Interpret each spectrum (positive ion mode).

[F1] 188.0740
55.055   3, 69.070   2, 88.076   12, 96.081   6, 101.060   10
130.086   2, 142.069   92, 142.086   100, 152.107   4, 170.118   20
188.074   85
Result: Best ion formula, uncertain: C8H14NO2S+. Class: Carboxylic acids and derivatives. Estimated probability 0.73. Observed at 256 s.

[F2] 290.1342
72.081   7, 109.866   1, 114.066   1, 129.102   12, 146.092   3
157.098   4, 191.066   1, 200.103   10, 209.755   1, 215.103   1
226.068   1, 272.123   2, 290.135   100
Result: Ion C11H20N3O6+, likely [M+H]+ of C11H19N3O6; structure open. Estimated probability 0.88. Observed at 245 s.
Structure candidates for C11H19N3O6 [M+H]+, most likely first: 0.13 Val-Gly-Asp, CC(C)C(N)C(=O)NCC(=O)NC(CC(=O)O)C(=O)O; 0.87 not listed

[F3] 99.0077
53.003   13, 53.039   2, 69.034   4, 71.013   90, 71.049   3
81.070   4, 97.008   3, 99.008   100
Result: Main product ions: 71.013 C3H3O2+, 53.003 C3HO+. Ion formula C4H3O3+; adduct and structure open. Estimated probability 1.00. Observed at 258 s.
Structure candidates, most likely first: 0.44 Fumaric acid, O=C(O)C=CC(=O)O as [M+H-H2O]+; 0.09 3-methylideneoxetane-2,4-dione, C=C1C(=O)OC1=O as [M+H]+; 0.47 not listed

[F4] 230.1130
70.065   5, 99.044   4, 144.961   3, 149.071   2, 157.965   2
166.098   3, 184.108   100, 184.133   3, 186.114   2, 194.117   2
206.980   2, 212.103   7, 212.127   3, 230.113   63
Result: Assigned ions: 212.103 C9H14N3O3+, 184.108 C8H14N3O2+, 70.065 C4H8N+. Ion C9H16N3O4+, likely [M+H]+ of C9H15N3O4; structure open. Class: Carboxylic acids and derivatives. Estimated probability 0.88. Observed at 257 s.

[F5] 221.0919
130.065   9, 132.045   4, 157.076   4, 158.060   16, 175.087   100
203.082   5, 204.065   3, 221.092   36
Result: Ion C11H13N2O3+, likely [M+H]+ of C11H12N2O3; structure open. Class: Indoles and derivatives. Estimated probability 0.97. Observed at 248 s.
Structure candidates for C11H12N2O3 [M+H]+, most likely first: 0.38 Oxindolylalanine, NC(CC1C(=O)Nc2ccccc21)C(=O)O; 0.04 O=C(O)C1CC2c3ccccc3NOC2N1; 0.04 2-(3-amino-2-oxo-3,4-dihydro-1H-quinolin-4-yl)acetic acid, NC1C(=O)Nc2ccccc2C1CC(=O)O; 0.03 O=C(O)C1CC2(O)c3ccccc3NC2N1; 0.51 not listed

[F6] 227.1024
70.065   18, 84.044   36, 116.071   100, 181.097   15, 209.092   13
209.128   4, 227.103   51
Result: [M+H]+ of PyroGlu-Pro (C10H14N2O4); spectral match. O=C1CCC(C(=O)N2CCCC2C(=O)O)N1. (Carboxylic acids and derivatives). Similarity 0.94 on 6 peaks. Observed at 253 s.

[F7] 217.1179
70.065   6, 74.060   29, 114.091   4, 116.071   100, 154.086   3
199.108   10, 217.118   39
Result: Neutral losses: H2O (water) to 199.108. Marker ions: 70.065 pyrrolinium (proline/pyrrolidine immonium). [M+H]+ of C9H16N2O4. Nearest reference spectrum H-thr-pro-oh, CC(O)C(N)C(=O)N1CCCC1C(=O)O; the fit is partial, so an isomer is as likely. Observed at 243 s.

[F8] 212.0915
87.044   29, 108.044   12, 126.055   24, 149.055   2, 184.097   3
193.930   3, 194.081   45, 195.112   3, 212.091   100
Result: Peaks explained: 194.081 C10H12NO3+, 87.044 C4H7O2+. Ion formula C10H14NO4+; adduct and structure open. Estimated probability 0.99. Observed at 250 s.
Structure candidates for C10H13NO4 [M+H]+, most likely first: 0.16 4-[2-formyl-5-(hydroxymethyl)pyrrol-1-yl]butanoic acid, O=Cc1ccc(CO)n1CCCC(=O)O; 0.08 4-[5-hydroxy-2-(hydroxymethyl)pyridin-1-ium-1-yl]butanoate, O=C([O-])CCC[n+]1cc(O)ccc1CO; 0.03 4-(3-hydroxy-2-methyl-4-oxo-1-pyridinyl)butanoic acid, Cc1c(O)c(=O)ccn1CCCC(=O)O; 0.73 not listed

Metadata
Source: Homo sapiens
Method: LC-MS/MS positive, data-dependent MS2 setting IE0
Treatment: vegan diet
Extract: wet
Material: stool
Study: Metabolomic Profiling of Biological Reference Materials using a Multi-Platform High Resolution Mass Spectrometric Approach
